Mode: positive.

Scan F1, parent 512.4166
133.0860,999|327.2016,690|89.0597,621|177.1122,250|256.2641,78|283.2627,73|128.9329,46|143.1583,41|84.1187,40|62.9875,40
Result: Assigned ions: 327.2016 C14H31O8+, 177.1122 C8H17O4+, 133.0860 C6H13O3+, 89.0597 C4H9O2+. Likely formula C26H54O8 ([M+NH4]+, ion C26H58NO8+). Likely class: Organooxygen compounds.
Possible structures for C26H54O8 [M+NH4]+ (probability): Dodecylheptaglycol, CCCCCCCCCCCCOCCOCCOCCOCCOCCOCCOCCO: 0.30; CCCCCCCCCCC(C)OCCOCCOCCOCCOCCOCCOCCO (in silico): 0.05; not listed: 0.65

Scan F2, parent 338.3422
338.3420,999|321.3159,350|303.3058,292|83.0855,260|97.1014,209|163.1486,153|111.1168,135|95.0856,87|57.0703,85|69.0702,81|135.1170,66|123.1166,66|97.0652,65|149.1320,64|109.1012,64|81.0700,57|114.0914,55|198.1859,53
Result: Fragments: 321.3159 C22H41O+, 303.3058 C22H39+, 163.1486 C12H19+, 111.1168 C8H15+, 97.1014 C7H13+, 83.0855 C6H11+. Likely formula C22H43NO ([M+H]+, ion C22H44NO+). Likely class: Fatty Acyls.

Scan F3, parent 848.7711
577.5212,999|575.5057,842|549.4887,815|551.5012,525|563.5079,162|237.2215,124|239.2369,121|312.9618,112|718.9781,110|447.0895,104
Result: [M+NH4]+ of TG 50:2, C53H98O6 (rule-based lipid annotation).

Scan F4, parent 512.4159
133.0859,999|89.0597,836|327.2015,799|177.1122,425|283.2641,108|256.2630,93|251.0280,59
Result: Main product ions: 327.2015 C14H31O8+, 177.1122 C8H17O4+, 133.0859 C6H13O3+, 89.0597 C4H9O2+. Likely formula C26H54O8 ([M+NH4]+, ion C26H58NO8+). Likely class: Organooxygen compounds.
Possible structures for C26H54O8 [M+NH4]+ (probability): Dodecylheptaglycol, CCCCCCCCCCCCOCCOCCOCCOCCOCCOCCOCCO: 0.30; CCCCCCCCCCC(C)OCCOCCOCCOCCOCCOCCOCCO (in silico): 0.05; not listed: 0.65

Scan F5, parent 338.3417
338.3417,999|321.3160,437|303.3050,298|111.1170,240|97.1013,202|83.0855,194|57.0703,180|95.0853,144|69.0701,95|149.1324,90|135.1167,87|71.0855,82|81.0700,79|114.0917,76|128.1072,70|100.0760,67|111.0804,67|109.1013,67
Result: Peaks explained: 321.3160 C22H41O+, 303.3050 C22H39+, 111.1170 C8H15+, 97.1013 C7H13+. Likely formula C22H43NO ([M+H]+, ion C22H44NO+). Likely class: Fatty Acyls.

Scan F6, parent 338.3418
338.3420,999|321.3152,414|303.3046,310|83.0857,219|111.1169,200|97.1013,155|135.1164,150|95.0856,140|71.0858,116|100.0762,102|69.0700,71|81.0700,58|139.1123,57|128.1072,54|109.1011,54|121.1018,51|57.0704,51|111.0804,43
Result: [M+H]+ of FA 22:1 amide, C22H43NO.

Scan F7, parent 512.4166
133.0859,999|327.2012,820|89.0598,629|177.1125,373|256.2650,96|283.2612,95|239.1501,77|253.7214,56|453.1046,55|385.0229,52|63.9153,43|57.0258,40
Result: Peaks explained: 327.2012 C14H31O8+, 133.0859 C6H13O3+, 89.0598 C4H9O2+. Likely formula C26H54O8 ([M+NH4]+, ion C26H58NO8+). Likely class: Organooxygen compounds.
Possible structures for C26H54O8 [M+NH4]+ (probability): Dodecylheptaglycol, CCCCCCCCCCCCOCCOCCOCCOCCOCCOCCOCCO: 0.30; CCCCCCCCCCC(C)OCCOCCOCCOCCOCCOCCOCCO (in silico): 0.05; not listed: 0.65

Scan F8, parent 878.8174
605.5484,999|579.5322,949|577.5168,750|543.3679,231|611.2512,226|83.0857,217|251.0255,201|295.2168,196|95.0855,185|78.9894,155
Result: Assigned ions: 95.0855 C7H11+, 83.0857 C6H11+. [M+NH4]+ of TG 52:1, C55H104O6 (rule-based lipid annotation).

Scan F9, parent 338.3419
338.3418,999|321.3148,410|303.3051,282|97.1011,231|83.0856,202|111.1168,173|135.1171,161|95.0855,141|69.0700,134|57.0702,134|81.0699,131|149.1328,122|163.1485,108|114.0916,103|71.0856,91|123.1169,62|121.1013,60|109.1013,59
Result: Likely formula C22H43NO ([M+H]+, ion C22H44NO+). Likely class: Fatty Acyls.

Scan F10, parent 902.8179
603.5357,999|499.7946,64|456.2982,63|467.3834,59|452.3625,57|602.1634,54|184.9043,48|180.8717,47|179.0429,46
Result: [M+NH4]+ of TG 54:3, C57H104O6 (rule-based lipid annotation).

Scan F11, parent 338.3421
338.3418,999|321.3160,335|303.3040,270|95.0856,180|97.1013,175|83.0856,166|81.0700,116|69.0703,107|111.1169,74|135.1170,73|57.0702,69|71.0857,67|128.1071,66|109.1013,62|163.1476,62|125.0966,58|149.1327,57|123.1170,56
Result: Likely formula C22H43NO ([M+H]+, ion C22H44NO+). Likely class: Fatty Acyls.

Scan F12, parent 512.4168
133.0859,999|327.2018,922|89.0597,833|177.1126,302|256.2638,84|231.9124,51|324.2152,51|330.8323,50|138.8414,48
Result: Peaks explained: 327.2018 C14H31O8+, 133.0859 C6H13O3+. Likely formula C26H54O8 ([M+NH4]+, ion C26H58NO8+). Likely class: Organooxygen compounds.
Possible structures for C26H54O8 [M+NH4]+ (probability): Dodecylheptaglycol, CCCCCCCCCCCCOCCOCCOCCOCCOCCOCCOCCO: 0.30; CCCCCCCCCCC(C)OCCOCCOCCOCCOCCOCCOCCO (in silico): 0.05; not listed: 0.65

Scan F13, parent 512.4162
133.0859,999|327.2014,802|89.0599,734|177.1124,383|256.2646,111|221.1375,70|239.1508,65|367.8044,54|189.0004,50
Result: Likely formula C26H54O8 ([M+NH4]+, ion C26H58NO8+). Likely class: Organooxygen compounds.
Possible structures for C26H54O8 [M+NH4]+ (probability): Dodecylheptaglycol, CCCCCCCCCCCCOCCOCCOCCOCCOCCOCCOCCO: 0.30; CCCCCCCCCCC(C)OCCOCCOCCOCCOCCOCCOCCO (in silico): 0.05; not listed: 0.65

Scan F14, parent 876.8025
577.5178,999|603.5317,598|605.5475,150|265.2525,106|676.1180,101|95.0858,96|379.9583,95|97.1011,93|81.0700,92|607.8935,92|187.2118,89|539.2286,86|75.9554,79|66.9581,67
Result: Peaks explained: 577.5178 C37H69O4+, 265.2525 C18H33O+, 95.0858 C7H11+. Level 3: TG 52:2 | C55H102O6 | [M+NH4]+.

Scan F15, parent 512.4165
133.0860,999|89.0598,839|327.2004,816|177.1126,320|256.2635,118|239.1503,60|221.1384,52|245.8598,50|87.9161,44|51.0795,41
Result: Assigned ions: 327.2004 C14H31O8+, 256.2635 C16H34NO+, 221.1384 C10H21O5+, 177.1126 C8H17O4+, 133.0860 C6H13O3+, 89.0598 C4H9O2+. Likely formula C26H54O8 ([M+NH4]+, ion C26H58NO8+). Likely class: Organooxygen compounds.
Possible structures for C26H54O8 [M+NH4]+ (probability): Dodecylheptaglycol, CCCCCCCCCCCCOCCOCCOCCOCCOCCOCCOCCO: 0.30; CCCCCCCCCCC(C)OCCOCCOCCOCCOCCOCCOCCO (in silico): 0.05; not listed: 0.65

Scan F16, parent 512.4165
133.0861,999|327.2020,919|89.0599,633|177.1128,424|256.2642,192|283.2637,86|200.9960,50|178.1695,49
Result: Assigned ions: 327.2020 C14H31O8+, 256.2642 C16H34NO+, 177.1128 C8H17O4+, 133.0861 C6H13O3+, 89.0599 C4H9O2+. Likely formula C26H54O8 ([M+NH4]+, ion C26H58NO8+). Likely class: Organooxygen compounds.
Possible structures for C26H54O8 [M+NH4]+ (probability): Dodecylheptaglycol, CCCCCCCCCCCCOCCOCCOCCOCCOCCOCCOCCO: 0.30; CCCCCCCCCCC(C)OCCOCCOCCOCCOCCOCCOCCO (in silico): 0.05; not listed: 0.65

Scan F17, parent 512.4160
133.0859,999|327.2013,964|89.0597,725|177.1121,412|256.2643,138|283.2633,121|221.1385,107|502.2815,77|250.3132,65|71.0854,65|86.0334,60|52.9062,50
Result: Fragment formulas: 327.2013 C14H31O8+, 133.0859 C6H13O3+, 89.0597 C4H9O2+. Likely formula C26H54O8 ([M+NH4]+, ion C26H58NO8+). Likely class: Organooxygen compounds.
Possible structures for C26H54O8 [M+NH4]+ (probability): Dodecylheptaglycol, CCCCCCCCCCCCOCCOCCOCCOCCOCCOCCOCCO: 0.30; CCCCCCCCCCC(C)OCCOCCOCCOCCOCCOCCOCCO (in silico): 0.05; not listed: 0.65

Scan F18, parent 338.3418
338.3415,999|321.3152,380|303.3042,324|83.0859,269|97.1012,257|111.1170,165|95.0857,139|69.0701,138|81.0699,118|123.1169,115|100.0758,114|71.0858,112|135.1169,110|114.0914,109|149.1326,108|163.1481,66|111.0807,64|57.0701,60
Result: Main product ions: 321.3152 C22H41O+, 303.3042 C22H39+, 97.1012 C7H13+, 83.0859 C6H11+. Likely formula C22H43NO ([M+H]+, ion C22H44NO+). Likely class: Fatty Acyls.

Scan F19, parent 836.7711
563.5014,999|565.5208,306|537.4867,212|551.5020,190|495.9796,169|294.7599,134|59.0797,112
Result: Peaks explained: 565.5208 C36H69O4+, 551.5020 C35H67O4+, 537.4867 C34H65O4+. Level 3: TG 49:1 | C52H98O6 | [M+NH4]+.

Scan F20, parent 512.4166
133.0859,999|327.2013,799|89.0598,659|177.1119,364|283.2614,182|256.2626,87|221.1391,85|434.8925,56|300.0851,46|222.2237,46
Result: Peaks explained: 327.2013 C14H31O8+, 133.0859 C6H13O3+. Likely formula C26H54O8 ([M+NH4]+, ion C26H58NO8+). Likely class: Organooxygen compounds.
Possible structures for C26H54O8 [M+NH4]+ (probability): Dodecylheptaglycol, CCCCCCCCCCCCOCCOCCOCCOCCOCCOCCOCCO: 0.30; CCCCCCCCCCC(C)OCCOCCOCCOCCOCCOCCOCCO (in silico): 0.05; not listed: 0.65

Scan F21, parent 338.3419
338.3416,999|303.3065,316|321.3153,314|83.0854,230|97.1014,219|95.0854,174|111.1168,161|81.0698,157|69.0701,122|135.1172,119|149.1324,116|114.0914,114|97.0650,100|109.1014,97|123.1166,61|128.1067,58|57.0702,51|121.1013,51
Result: Losses: H3N (ammonia) to 321.3153. C22H43NO, seen as [M+H]+: FA 22:1 amide. Class: fatty acid amide.

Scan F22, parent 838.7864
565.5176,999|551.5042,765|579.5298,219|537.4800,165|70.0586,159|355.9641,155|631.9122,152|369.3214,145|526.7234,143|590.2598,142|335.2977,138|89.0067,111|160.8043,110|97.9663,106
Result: Assigned ions: 565.5176 C36H69O4+, 551.5042 C35H67O4+. Lipid: TG 49:0 (C52H100O6, [M+NH4]+).

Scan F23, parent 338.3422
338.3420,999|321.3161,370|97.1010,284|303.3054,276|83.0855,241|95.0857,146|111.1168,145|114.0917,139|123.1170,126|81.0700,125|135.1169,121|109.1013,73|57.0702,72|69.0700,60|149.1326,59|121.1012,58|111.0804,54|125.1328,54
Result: Assigned ions: 321.3161 C22H41O+, 97.1010 C7H13+. Likely formula C22H43NO ([M+H]+, ion C22H44NO+). Likely class: Fatty Acyls.

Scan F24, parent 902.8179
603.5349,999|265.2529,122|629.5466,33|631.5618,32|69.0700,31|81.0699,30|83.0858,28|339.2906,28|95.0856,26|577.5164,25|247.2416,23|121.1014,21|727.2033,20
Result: Fragments: 603.5349 C39H71O4+, 265.2529 C18H33O+. [M+NH4]+ of TG 54:3, C57H104O6 (rule-based lipid annotation).

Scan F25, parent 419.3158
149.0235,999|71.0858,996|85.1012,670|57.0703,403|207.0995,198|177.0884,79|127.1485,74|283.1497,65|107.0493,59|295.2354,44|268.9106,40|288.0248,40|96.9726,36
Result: Assigned ions: 149.0235 C8H5O3+, 85.1012 C6H13+, 71.0858 C5H11+. C26H43O4+ fits the precursor and fragments; [M+H]+ of C26H42O4. Structure not assigned.

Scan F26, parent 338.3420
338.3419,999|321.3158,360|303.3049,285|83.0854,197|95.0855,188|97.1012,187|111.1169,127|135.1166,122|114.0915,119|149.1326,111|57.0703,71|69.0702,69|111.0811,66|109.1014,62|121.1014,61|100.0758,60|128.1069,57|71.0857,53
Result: Assigned ions: 321.3158 C22H41O+, 303.3049 C22H39+, 83.0854 C6H11+. Likely formula C22H43NO ([M+H]+, ion C22H44NO+). Likely class: Fatty Acyls.

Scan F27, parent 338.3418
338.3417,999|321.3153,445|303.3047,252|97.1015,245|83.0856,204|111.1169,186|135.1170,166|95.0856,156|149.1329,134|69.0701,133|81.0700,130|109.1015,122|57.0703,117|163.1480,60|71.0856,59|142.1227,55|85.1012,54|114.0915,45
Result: Main product ions: 321.3153 C22H41O+, 303.3047 C22H39+, 97.1015 C7H13+. Likely formula C22H43NO ([M+H]+, ion C22H44NO+). Likely class: Fatty Acyls.

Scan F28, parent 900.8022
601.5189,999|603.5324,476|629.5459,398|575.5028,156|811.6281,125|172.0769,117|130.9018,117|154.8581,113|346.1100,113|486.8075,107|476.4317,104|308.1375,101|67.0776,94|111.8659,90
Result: Main product ions: 601.5189 C39H69O4+, 575.5028 C37H67O4+, 476.4317 C27H58NO5+. [M+NH4]+ of TG 54:4, C57H102O6 (rule-based lipid annotation). Only the total of carbons and double bonds is known.

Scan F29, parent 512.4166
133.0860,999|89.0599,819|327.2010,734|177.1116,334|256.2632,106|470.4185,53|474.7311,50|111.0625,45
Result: Main product ions: 133.0860 C6H13O3+, 89.0599 C4H9O2+. Likely formula C26H54O8 ([M+NH4]+, ion C26H58NO8+). Likely class: Organooxygen compounds.
Possible structures for C26H54O8 [M+NH4]+ (probability): Dodecylheptaglycol, CCCCCCCCCCCCOCCOCCOCCOCCOCCOCCOCCO: 0.30; CCCCCCCCCCC(C)OCCOCCOCCOCCOCCOCCOCCO (in silico): 0.05; not listed: 0.65

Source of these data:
Organism: Homo sapiens
Instrument: Thermo Q Exactive Orbitrap
Study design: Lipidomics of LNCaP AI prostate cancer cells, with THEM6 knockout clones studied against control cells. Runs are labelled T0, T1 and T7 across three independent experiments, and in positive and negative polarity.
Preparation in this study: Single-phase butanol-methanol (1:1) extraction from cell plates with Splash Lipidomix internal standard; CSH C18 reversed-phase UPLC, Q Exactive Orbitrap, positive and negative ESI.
Extract: butanol-methanol (1:1)
Material: LNCaP AI cells
Method: positive polarity, reversed-phase C18
Run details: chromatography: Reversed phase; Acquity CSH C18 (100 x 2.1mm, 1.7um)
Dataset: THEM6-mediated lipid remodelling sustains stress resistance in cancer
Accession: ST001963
